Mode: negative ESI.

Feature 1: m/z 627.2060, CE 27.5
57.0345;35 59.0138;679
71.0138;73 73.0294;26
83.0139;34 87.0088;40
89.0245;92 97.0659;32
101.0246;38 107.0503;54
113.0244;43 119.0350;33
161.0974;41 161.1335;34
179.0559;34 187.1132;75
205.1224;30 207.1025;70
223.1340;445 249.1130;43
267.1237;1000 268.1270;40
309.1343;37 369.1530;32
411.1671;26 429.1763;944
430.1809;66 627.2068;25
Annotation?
Likely formula C26H40O15 ([M+Cl]-, ion C26H40ClO15-). Confidence 0.98.
Peaks:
  627.2068 precursor
  429.1763 C20H29O10-
  267.1237 C14H19O5-
  249.1130 C14H17O4-
  223.1340 C13H19O3-
  207.1025 C12H15O3-
  187.1132 C13H15O-
  161.0974 C11H13O-
  113.0244 C5H5O3-
  107.0503 C7H7O-
  89.0245 C3H5O3-
  87.0088 C3H3O3-
  71.0138 C3H3O2-
  59.0138 C2H3O2-

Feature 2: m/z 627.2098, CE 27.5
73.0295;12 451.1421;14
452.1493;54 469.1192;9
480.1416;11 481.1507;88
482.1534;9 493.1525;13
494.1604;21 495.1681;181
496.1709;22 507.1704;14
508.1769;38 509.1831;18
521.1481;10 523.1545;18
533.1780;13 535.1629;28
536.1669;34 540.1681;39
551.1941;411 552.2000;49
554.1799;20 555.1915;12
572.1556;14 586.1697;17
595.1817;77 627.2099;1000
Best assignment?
No annotation.

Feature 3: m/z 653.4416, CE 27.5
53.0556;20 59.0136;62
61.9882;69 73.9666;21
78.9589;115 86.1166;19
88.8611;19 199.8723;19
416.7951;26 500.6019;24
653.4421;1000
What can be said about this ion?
No confident match or formula.

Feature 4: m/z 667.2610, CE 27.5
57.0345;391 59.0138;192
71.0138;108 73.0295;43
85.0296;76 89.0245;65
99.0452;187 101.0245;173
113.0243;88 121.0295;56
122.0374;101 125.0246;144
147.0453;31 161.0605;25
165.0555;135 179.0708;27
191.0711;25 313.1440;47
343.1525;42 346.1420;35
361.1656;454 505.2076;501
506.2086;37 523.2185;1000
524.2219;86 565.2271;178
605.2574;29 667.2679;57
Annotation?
Likely formula C32H44O15 ([M-H]-, ion C32H43O15-). Likely class: Lignan glycosides. Confidence 1.00.
Peaks:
  667.2679 precursor
  523.2185 C26H35O11-
  505.2076 C26H33O10-
  361.1656 C20H25O6-
  313.1440 C19H21O4-
  165.0555 C9H9O3-
  125.0246 C6H5O3-
  122.0374 C7H6O2-•
  121.0295 C7H5O2-
  113.0243 C5H5O3-
  101.0245 C4H5O3-
  99.0452 C5H7O2-
  89.0245 C3H5O3-
  85.0296 C4H5O2-
  73.0295 C3H5O2-
  71.0138 C3H3O2-
  59.0138 C2H3O2-
  57.0345 C3H5O-

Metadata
Organism listed for the study: Pinellia ternata
MS platform: Q Exactive
Dataset: Reference metabolome of Pinellia ternata, several tissues, redundant spectra removed
